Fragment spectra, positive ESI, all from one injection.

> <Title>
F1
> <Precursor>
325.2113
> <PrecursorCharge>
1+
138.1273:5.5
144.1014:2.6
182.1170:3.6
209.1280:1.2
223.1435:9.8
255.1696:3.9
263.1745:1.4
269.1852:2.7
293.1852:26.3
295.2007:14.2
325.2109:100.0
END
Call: Ion formula C17H29N2O4+; adduct and structure open. Retention time: 526 s.
Assigned peaks: 138.1273 = C9H16N+ (C8H13NO4 lost); 144.1014 = C7H14NO2+ (C10H15NO2 lost); 182.1170 = C10H16NO2+ (C7H13NO2 lost); 209.1280 = C11H17N2O2+ (C6H12O2 lost); 223.1435 = C12H19N2O2+ (C5H10O2 lost); 255.1696 = C13H23N2O3+ (C4H6O lost); 263.1745 = C15H23N2O2+ (C2H6O2 lost); 269.1852 = C14H25N2O3+ (C3H4O lost); 293.1852 = C16H25N2O3+ (CH4O lost); 295.2007 = C16H27N2O3+ (CH2O lost); 325.2109 = C17H29N2O4+ (precursor)

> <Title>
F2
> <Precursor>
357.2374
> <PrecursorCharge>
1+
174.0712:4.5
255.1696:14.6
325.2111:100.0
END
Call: Ion formula C18H33N2O5+; adduct and structure open. Retention time: 527 s.
Assigned peaks: 255.1696 = C13H23N2O3+ (C5H10O2 lost); 325.2111 = C17H29N2O4+ (CH4O lost)

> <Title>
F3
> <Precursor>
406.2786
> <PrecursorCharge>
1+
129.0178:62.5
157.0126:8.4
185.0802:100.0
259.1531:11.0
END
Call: C20H40NO7+; most likely C20H36O7 as [M+NH4]+. No structure assigned. Retention time: 582 s.
Ranked candidates for C20H36O7 [M+NH4]+: CCCCCCOC(=O)C(O)(CC(=O)OCCCC)CC(=O)OCCCC (0.28); CCCCCCOC(=O)CC(O)(CC(=O)OCCCC)C(=O)OCCCC (in silico) (0.15); tributyl 2-ethoxypropane-1,2,3-tricarboxylate, CCCCOC(=O)CC(CC(=O)OCCCC)(OCC)C(=O)OCCCC (0.04); not listed (0.53)
Assigned peaks: 129.0178 = C5H5O4+; 157.0126 = C6H5O5+; 185.0802 = C9H13O4+; 259.1531 = C13H23O5+ (C7H17NO2 lost)

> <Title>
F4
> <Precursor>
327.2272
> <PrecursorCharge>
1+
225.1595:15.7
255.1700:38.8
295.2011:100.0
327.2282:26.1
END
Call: Best ion formula, uncertain: C17H31N2O4+. Retention time: 463 s.
Assigned peaks: 225.1595 = C12H21N2O2+ (C5H10O2 lost); 255.1700 = C13H23N2O3+ (C4H8O lost); 295.2011 = C16H27N2O3+ (CH4O lost); 327.2282 = C17H31N2O4+ (precursor)

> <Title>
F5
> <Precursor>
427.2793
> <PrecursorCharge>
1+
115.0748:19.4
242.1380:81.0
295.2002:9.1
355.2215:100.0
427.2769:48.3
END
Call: C22H39N2O6+; most likely C22H38N2O6 as [M+H]+. No structure assigned. Retention time: 555 s.
Assigned peaks: 115.0748 = C6H11O2+; 242.1380 = C12H20NO4+ (C10H19NO2 lost); 295.2002 = C16H27N2O3+ (C6H12O3 lost); 355.2215 = C18H31N2O5+ (C4H8O lost); 427.2769 = C22H39N2O6+ (precursor)

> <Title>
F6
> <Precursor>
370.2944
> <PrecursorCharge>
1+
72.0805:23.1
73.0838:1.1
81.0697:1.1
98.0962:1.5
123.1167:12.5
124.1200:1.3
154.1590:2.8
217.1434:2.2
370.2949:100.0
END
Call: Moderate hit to Methyl 1,2,2,6,6-pentamethyl-4-piperidinyl sebacate, COC(=O)CCCCCCCCC(=O)OC1CC(C)(C)N(C)C(C)(C)C1; C21H39NO4 as [M+H]+. The formula is firmer than the structure. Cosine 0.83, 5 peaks. Retention time: 387 s.
Assigned peaks: 72.0805 = C4H10N+; 81.0697 = C6H9+; 98.0962 = C6H12N+; 123.1167 = C9H15+; 154.1590 = C10H20N+; 370.2949 = C21H40NO4+ (precursor)

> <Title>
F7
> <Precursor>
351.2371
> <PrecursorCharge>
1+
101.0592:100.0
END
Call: Ion formula C17H35O7+; adduct and structure open. This ion alone may not settle the call. Retention time: 393 s.
Assigned peaks: 101.0592 = C5H9O2+

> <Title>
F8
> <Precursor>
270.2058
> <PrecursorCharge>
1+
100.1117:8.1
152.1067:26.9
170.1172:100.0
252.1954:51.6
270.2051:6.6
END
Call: C15H28NO3+; most likely C15H27NO3 as [M+H]+. No structure assigned. Retention time: 394 s.
Assigned peaks: 100.1117 = C6H14N+ (C9H14O3 lost); 152.1067 = C9H14NO+ (C6H14O2 lost); 170.1172 = C9H16NO2+ (C6H12O lost); 252.1954 = C15H26NO2+ (H2O lost); 270.2051 = C15H28NO3+ (precursor)

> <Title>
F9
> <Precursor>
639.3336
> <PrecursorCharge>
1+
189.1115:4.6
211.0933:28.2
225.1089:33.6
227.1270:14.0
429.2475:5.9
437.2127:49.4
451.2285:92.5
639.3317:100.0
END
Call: C31H52NaO12+; most likely C31H52O12 as [M+Na]+. No structure assigned. Retention time: 545 s.
Assigned peaks: 189.1115 = C9H17O4+; 211.0933 = C9H16NaO4+; 225.1089 = C10H18NaO4+; 227.1270 = C12H19O4+; 429.2475 = C22H37O8+; 437.2127 = C21H34NaO8+; 451.2285 = C22H36NaO8+ (C9H16O4 lost); 639.3317 = C31H52NaO12+ (precursor)

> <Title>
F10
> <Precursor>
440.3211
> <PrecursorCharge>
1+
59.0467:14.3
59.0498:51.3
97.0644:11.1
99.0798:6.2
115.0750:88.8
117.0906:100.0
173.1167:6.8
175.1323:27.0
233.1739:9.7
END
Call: C21H46NO8+; most likely C21H42O8 as [M+NH4]+. No structure assigned. Likely class: Organooxygen compounds. Retention time: 402 s.
Ranked candidates for C21H42O8 [M+NH4]+: CC(O)COC(C)COC(C)COC(C)COC(C)COC(C)COCC1CO1 (in silico) (0.11); CC(CO)OCC(C)OCC(C)OCC(C)OCC(C)OCC(C)OCC1CO1 (in silico) (0.04); not listed (0.85)
Assigned peaks: 59.0498 = C3H7O+; 97.0644 = C6H9O+; 99.0798 = C6H11O+; 115.0750 = C6H11O2+; 117.0906 = C6H13O2+; 173.1167 = C9H17O3+; 175.1323 = C9H19O3+; 233.1739 = C12H25O4+

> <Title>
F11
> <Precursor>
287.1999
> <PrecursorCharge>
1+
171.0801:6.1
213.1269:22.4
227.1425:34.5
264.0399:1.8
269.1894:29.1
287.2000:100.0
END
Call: C19H27O2+; most likely C19H26O2 as [M+H]+. No structure assigned. Retention time: 530 s.
Ranked candidates for C19H26O2 [M+H]+: 19-Nor-4-hydroxyabieta-8,11,13-trien-7-one, CC(C)c1ccc2c(c1)C(=O)CC1C(C)(O)CCCC21C (0.40); 1,12-dihydroxy-20-norabieta-5(10),8,11,13-tetraene, CC(C)c1cc2c(cc1O)C1=C(CC2)C(C)(C)CCC1O (0.10); COc1cc2c(cc1C(C)C)C=C1C(C)(O)CCCC12C (0.06); not listed (0.44)
Assigned peaks: 171.0801 = C12H11O+ (C7H16O lost); 213.1269 = C15H17O+ (C4H10O lost); 227.1425 = C16H19O+ (C3H8O lost); 269.1894 = C19H25O+ (H2O lost); 287.2000 = C19H27O2+ (precursor)

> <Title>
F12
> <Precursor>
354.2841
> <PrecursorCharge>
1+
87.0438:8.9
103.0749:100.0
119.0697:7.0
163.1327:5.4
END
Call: C17H40NO6+; most likely C17H36O6 as [M+NH4]+. No structure assigned. Retention time: 533 s.
Ranked candidates for C17H36O6 [M+NH4]+: CCCCOCCOCCOCOCCOCCOCCCC (0.42); not listed (0.58)
Assigned peaks: 87.0438 = C4H7O2+; 103.0749 = C5H11O2+; 119.0697 = C5H11O3+; 163.1327 = C8H19O3+ (C9H21NO3 lost)

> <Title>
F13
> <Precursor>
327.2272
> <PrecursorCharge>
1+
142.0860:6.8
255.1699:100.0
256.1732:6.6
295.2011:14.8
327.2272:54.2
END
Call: C17H31N2O4+; most likely C17H30N2O4 as [M+H]+. No structure assigned. Retention time: 499 s.
Assigned peaks: 142.0860 = C7H12NO2+ (C10H19NO2 lost); 255.1699 = C13H23N2O3+ (C4H8O lost); 295.2011 = C16H27N2O3+ (CH4O lost); 327.2272 = C17H31N2O4+ (precursor)

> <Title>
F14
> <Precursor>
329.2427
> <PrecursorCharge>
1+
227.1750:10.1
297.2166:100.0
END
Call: Ion formula C17H33N2O4+; adduct and structure open. Retention time: 484 s.
Assigned peaks: 227.1750 = C12H23N2O2+ (C5H10O2 lost); 297.2166 = C16H29N2O3+ (CH4O lost)

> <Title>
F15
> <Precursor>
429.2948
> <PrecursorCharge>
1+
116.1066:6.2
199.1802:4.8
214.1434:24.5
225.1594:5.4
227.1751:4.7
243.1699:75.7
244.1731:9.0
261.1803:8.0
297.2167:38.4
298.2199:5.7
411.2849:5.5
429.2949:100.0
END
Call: Ion formula C22H41N2O6+; adduct and structure open. Retention time: 566 s.
Assigned peaks: 116.1066 = C6H14NO+; 199.1802 = C11H23N2O+; 214.1434 = C11H20NO3+; 225.1594 = C12H21N2O2+; 227.1751 = C12H23N2O2+; 243.1699 = C12H23N2O3+ (C10H18O3 lost); 261.1803 = C12H25N2O4+ (C10H16O2 lost); 297.2167 = C16H29N2O3+ (C6H12O3 lost); 411.2849 = C22H39N2O5+ (H2O lost); 429.2949 = C22H41N2O6+ (precursor)

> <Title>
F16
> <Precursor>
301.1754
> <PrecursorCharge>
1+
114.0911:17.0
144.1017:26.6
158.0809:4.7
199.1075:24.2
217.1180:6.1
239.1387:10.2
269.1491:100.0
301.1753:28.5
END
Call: Ion formula C14H25N2O5+; adduct and structure open. Retention time: 379 s.
Assigned peaks: 114.0911 = C6H12NO+ (C8H13NO4 lost); 144.1017 = C7H14NO2+ (C7H11NO3 lost); 158.0809 = C7H12NO3+ (C7H13NO2 lost); 199.1075 = C9H15N2O3+ (C5H10O2 lost); 217.1180 = C9H17N2O4+ (C5H8O lost); 239.1387 = C12H19N2O3+ (C2H6O2 lost); 269.1491 = C13H21N2O4+ (CH4O lost); 301.1753 = C14H25N2O5+ (precursor)

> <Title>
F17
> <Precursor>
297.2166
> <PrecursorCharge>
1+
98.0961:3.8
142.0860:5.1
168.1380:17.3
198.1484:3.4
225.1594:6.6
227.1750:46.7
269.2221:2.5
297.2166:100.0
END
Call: Ion formula C16H29N2O3+; adduct and structure open. Retention time: 485 s.
Assigned peaks: 98.0961 = C6H12N+ (C10H17NO3 lost); 142.0860 = C7H12NO2+ (C9H17NO lost); 168.1380 = C10H18NO+ (C6H11NO2 lost); 198.1484 = C11H20NO2+ (C5H9NO lost); 225.1594 = C12H21N2O2+ (C4H8O lost); 227.1750 = C12H23N2O2+ (C4H6O lost); 269.2221 = C15H29N2O2+ (CO lost); 297.2166 = C16H29N2O3+ (precursor)

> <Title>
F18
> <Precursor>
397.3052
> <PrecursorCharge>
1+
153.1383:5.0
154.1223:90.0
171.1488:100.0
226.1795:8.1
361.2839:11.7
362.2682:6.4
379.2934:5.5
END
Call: C22H41N2O4+; most likely C22H40N2O4 as [M+H]+. No structure assigned. Likely class: Fatty Acyls. Retention time: 409 s.
Ranked candidates for C22H40N2O4 [M+H]+: NC(=O)CC1(CNC(=O)CCCCCCCCCCCC(=O)O)CCCCC1 (in silico) (0.11); not listed (0.89)
Assigned peaks: 153.1383 = C9H17N2+; 154.1223 = C9H16NO+; 171.1488 = C9H19N2O+; 226.1795 = C13H24NO2+ (C9H17NO2 lost); 361.2839 = C22H37N2O2+ (2 H2O lost); 362.2682 = C22H36NO3+ (H2O + NH3 lost); 379.2934 = C22H39N2O3+ (H2O lost)

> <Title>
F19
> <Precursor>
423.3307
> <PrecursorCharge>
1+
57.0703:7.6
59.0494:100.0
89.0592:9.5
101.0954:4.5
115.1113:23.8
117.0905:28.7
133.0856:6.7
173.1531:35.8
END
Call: Ion formula C22H47O7+; adduct and structure open. Likely class: Organooxygen compounds. Retention time: 553 s.
Ranked candidates for C22H46O7 [M+H]+: CCCCOCC(C)OCC(C)OCC(C)OCC(C)OCC(C)OCC(C)O (0.22); CCCCOC(C)COC(C)COC(C)COC(C)COC(C)COC(C)CO (0.06); CC(C)COC(C)COC(C)COC(C)COC(C)COC(C)COC(C)CO (0.05); not listed (0.67)
Assigned peaks: 57.0703 = C4H9+; 59.0494 = C3H7O+; 89.0592 = C4H9O2+; 101.0954 = C6H13O+; 115.1113 = C7H15O+; 117.0905 = C6H13O2+; 133.0856 = C6H13O3+; 173.1531 = C10H21O2+

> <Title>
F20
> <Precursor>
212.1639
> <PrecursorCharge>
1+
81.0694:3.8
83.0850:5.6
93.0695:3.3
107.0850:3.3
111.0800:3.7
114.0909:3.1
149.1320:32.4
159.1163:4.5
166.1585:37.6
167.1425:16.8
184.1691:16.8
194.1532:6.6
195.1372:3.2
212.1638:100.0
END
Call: Ion formula C12H22NO2+; adduct and structure open. Retention time: 433 s.
Assigned peaks: 81.0694 = C6H9+ (C6H13NO2 lost); 83.0850 = C6H11+ (C6H11NO2 lost); 93.0695 = C7H9+ (C5H13NO2 lost); 107.0850 = C8H11+ (C4H11NO2 lost); 111.0800 = C7H11O+ (C5H11NO lost); 114.0909 = C6H12NO+ (C6H10O lost); 149.1320 = C11H17+ (CH5NO2 lost); 159.1163 = C12H15+ (2 H2O + NH3 lost); 166.1585 = C11H20N+ (CH2O2 lost); 167.1425 = C11H19O+ (CH3NO lost); 184.1691 = C11H22NO+ (CO lost); 194.1532 = C12H20NO+ (H2O lost); 195.1372 = C12H19O2+ (NH3 lost); 212.1638 = C12H22NO2+ (precursor)

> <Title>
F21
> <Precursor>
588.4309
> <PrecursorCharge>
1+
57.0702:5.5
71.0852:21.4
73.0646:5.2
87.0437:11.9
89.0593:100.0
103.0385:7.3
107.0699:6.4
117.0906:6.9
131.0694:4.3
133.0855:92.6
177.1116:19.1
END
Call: C28H62NO11+; most likely C28H58O11 as [M+NH4]+. No structure assigned. Retention time: 520 s.
Ranked candidates for C28H58O11 [M+NH4]+: CCCCCCCCOCCOCCOCCOCCOCCOCCOCCOCCOCCOCCO (0.50); CCCCC(CC)COCCOCCOCCOCCOCCOCCOCCOCCOCCOCCO (0.06); not listed (0.44)
Assigned peaks: 57.0702 = C4H9+; 71.0852 = C5H11+; 73.0646 = C4H9O+; 87.0437 = C4H7O2+; 89.0593 = C4H9O2+; 103.0385 = C4H7O3+; 107.0699 = C4H11O3+; 117.0906 = C6H13O2+; 131.0694 = C6H11O3+; 133.0855 = C6H13O3+; 177.1116 = C8H17O4+

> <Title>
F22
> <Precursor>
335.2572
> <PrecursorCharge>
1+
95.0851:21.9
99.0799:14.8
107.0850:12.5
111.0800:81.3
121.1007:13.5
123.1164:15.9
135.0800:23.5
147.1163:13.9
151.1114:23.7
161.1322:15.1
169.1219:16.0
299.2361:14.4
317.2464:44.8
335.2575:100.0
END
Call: C21H35O3+; most likely C21H34O3 as [M+H]+. No structure assigned. Retention time: 547 s.
Assigned peaks: 95.0851 = C7H11+; 99.0799 = C6H11O+; 107.0850 = C8H11+; 111.0800 = C7H11O+; 121.1007 = C9H13+; 123.1164 = C9H15+; 135.0800 = C9H11O+; 147.1163 = C11H15+ (C10H20O3 lost); 151.1114 = C10H15O+ (C11H20O2 lost); 161.1322 = C12H17+ (C9H18O3 lost); 169.1219 = C10H17O2+ (C11H18O lost); 299.2361 = C21H31O+ (2 H2O lost); 317.2464 = C21H33O2+ (H2O lost); 335.2575 = C21H35O3+ (precursor)

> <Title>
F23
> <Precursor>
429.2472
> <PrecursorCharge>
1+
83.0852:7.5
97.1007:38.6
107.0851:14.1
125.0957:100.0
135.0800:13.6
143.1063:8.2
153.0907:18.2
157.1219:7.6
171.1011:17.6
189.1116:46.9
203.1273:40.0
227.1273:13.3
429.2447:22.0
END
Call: Ion formula C22H37O8+; adduct and structure open. Retention time: 488 s.
Assigned peaks: 83.0852 = C6H11+; 97.1007 = C7H13+; 107.0851 = C8H11+; 125.0957 = C8H13O+; 135.0800 = C9H11O+; 143.1063 = C8H15O2+; 153.0907 = C9H13O2+; 157.1219 = C9H17O2+; 171.1011 = C9H15O3+; 189.1116 = C9H17O4+; 203.1273 = C10H19O4+; 227.1273 = C12H19O4+; 429.2447 = C22H37O8+ (precursor)

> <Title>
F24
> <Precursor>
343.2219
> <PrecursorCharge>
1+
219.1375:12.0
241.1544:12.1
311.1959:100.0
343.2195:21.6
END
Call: Best ion formula, uncertain: C17H31N2O5+. Retention time: 395 s.
Assigned peaks: 219.1375 = C14H19O2+ (C3H12N2O3 lost); 241.1544 = C12H21N2O3+ (C5H10O2 lost); 311.1959 = C16H27N2O4+ (CH4O lost); 343.2195 = C17H31N2O5+ (precursor)

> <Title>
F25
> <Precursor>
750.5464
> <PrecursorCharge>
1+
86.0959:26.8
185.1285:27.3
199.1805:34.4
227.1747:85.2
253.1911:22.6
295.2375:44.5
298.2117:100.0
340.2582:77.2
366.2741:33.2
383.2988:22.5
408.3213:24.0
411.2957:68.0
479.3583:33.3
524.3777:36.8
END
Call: C39H72N7O7+; most likely C39H71N7O7 as [M+H]+. No structure assigned. Retention time: 563 s.
Ranked candidates for C39H71N7O7 [M+H]+: CC(C)CC1NC(=O)C(C)NC(=O)C(CC(C)C)NC(=O)C(CC(C)C)NC(=O)C(CC(C)C)NC(=O)C(CC(C)C)NC(=O)C(CC(C)C)NC1=O (in silico) (0.13); not listed (0.87)
Assigned peaks: 86.0959 = C5H12N+; 185.1285 = C9H17N2O2+; 199.1805 = C11H23N2O+; 227.1747 = C12H23N2O2+; 253.1911 = C14H25N2O2+; 295.2375 = C17H31N2O2+; 298.2117 = C15H28N3O3+; 340.2582 = C18H34N3O3+; 366.2741 = C20H36N3O3+; 383.2988 = C18H37N7O2+•; 408.3213 = C23H42N3O3+; 411.2957 = C21H39N4O4+; 479.3583 = C26H47N4O4+; 524.3777 = C27H50N5O5+

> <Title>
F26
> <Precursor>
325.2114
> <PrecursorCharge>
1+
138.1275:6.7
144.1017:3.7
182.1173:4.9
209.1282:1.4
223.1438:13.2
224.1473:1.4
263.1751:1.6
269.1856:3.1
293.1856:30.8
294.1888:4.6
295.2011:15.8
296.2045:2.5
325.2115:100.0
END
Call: Ion formula C17H29N2O4+; adduct and structure open. Retention time: 441 s.
Assigned peaks: 138.1275 = C9H16N+ (C8H13NO4 lost); 144.1017 = C7H14NO2+ (C10H15NO2 lost); 182.1173 = C10H16NO2+ (C7H13NO2 lost); 209.1282 = C11H17N2O2+ (C6H12O2 lost); 223.1438 = C12H19N2O2+ (C5H10O2 lost); 263.1751 = C15H23N2O2+ (C2H6O2 lost); 269.1856 = C14H25N2O3+ (C3H4O lost); 293.1856 = C16H25N2O3+ (CH4O lost); 295.2011 = C16H27N2O3+ (CH2O lost); 325.2115 = C17H29N2O4+ (precursor)

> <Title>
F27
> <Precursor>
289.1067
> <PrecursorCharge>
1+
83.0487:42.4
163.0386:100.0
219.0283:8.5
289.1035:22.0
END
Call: C16H17O5+; most likely C16H16O5 as [M+H]+. No structure assigned. Retention time: 380 s.
Assigned peaks: 83.0487 = C5H7O+; 163.0386 = C9H7O3+ (C7H10O2 lost); 219.0283 = C11H7O5+ (C5H10 lost); 289.1035 = C16H17O5+ (precursor)

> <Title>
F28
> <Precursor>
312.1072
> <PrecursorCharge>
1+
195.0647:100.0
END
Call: Ion formula C14H18NO7+; adduct and structure open. Retention time: 459 s.
Assigned peaks: 195.0647 = C10H11O4+ (C4H7NO3 lost)

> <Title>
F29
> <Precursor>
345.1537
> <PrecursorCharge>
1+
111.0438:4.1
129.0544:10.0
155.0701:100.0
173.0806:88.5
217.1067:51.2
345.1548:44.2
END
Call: Ion formula C16H25O8+; adduct and structure open. Retention time: 390 s.
Assigned peaks: 111.0438 = C6H7O2+; 129.0544 = C6H9O3+; 155.0701 = C8H11O3+ (C8H14O5 lost); 173.0806 = C8H13O4+ (C8H12O4 lost); 217.1067 = C10H17O5+ (C6H8O3 lost); 345.1548 = C16H25O8+ (precursor)

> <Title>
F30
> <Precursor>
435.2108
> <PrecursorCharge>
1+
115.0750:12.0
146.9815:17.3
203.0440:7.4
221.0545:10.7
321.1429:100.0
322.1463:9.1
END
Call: C18H37NaO8P+; most likely C18H37O8P as [M+Na]+. No structure assigned. Retention time: 554 s.
Ranked candidates for C18H37O8P [M+Na]+: bis(2-butoxyethyl) 2-(4-oxobutoxy)ethyl phosphate, CCCCOCCOP(=O)(OCCOCCCC)OCCOCCCC=O (0.11); CCCCOCCOP(=O)(OCCOCCCC)OCCOC(=O)CCC (in silico) (0.08); CCCCOCCOP(=O)(OCCOCCCC)OCCOC(=O)C(C)C (in silico) (0.03); not listed (0.78)
Assigned peaks: 115.0750 = C6H11O2+; 146.9815 = C2H5NaO4P+; 203.0440 = C6H13NaO4P+; 221.0545 = C6H15NaO5P+; 321.1429 = C12H27NaO6P+ (C6H10O2 lost)

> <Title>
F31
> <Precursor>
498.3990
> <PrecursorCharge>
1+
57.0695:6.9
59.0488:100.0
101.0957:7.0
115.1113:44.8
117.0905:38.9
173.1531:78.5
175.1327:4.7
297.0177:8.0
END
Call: C25H56NO8+; most likely C25H52O8 as [M+NH4]+. No structure assigned. Retention time: 573 s.
Ranked candidates for C25H52O8 [M+NH4]+: CCCCOCC(C)OCC(C)OCC(C)OCC(C)OCC(C)OCC(C)OCC(C)O (0.36); CCCCOC(C)COC(C)COC(C)COC(C)COC(C)COC(C)COC(C)CO (0.07); CCC(C)OCC(C)OCC(C)OCC(C)OCC(C)OCC(C)OCC(C)OCC(C)O (0.05); CC(C)COC(C)COC(C)COC(C)COC(C)COC(C)COC(C)COC(C)CO (0.04); not listed (0.48)
Assigned peaks: 57.0695 = C4H9+; 59.0488 = C3H7O+; 101.0957 = C6H13O+; 115.1113 = C7H15O+; 117.0905 = C6H13O2+; 173.1531 = C10H21O2+; 175.1327 = C9H19O3+

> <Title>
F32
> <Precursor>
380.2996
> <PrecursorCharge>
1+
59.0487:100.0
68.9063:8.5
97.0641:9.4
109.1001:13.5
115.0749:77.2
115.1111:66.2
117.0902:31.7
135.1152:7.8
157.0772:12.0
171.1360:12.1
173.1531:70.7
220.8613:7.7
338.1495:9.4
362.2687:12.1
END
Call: C19H42NO6+; most likely C19H38O6 as [M+NH4]+. No structure assigned. Retention time: 541 s.
Assigned peaks: 59.0487 = C3H7O+; 97.0641 = C6H9O+; 109.1001 = C8H13+; 115.0749 = C6H11O2+; 115.1111 = C7H15O+; 117.0902 = C6H13O2+; 173.1531 = C10H21O2+

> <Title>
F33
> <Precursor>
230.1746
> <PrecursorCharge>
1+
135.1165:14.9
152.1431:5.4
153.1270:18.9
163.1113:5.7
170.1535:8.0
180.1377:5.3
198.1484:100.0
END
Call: C12H24NO3+; most likely C12H23NO3 as [M+H]+. No structure assigned. Retention time: 388 s.
Assigned peaks: 135.1165 = C10H15+ (C2H9NO3 lost); 152.1431 = C10H18N+ (C2H6O3 lost); 153.1270 = C10H17O+ (C2H7NO2 lost); 163.1113 = C11H15O+ (CH9NO2 lost); 170.1535 = C10H20NO+ (C2H4O2 lost); 180.1377 = C11H18NO+ (CH6O2 lost); 198.1484 = C11H20NO2+ (CH4O lost)

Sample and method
Source given for the study: environmental samples
Mass spectrometer: LTQ Orbitrap Elite
Latitude and longitude as deposited: 32.87 N, 117.25 W
Setting: coastal air
Method: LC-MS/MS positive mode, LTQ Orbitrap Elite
Material: aerosol
Project: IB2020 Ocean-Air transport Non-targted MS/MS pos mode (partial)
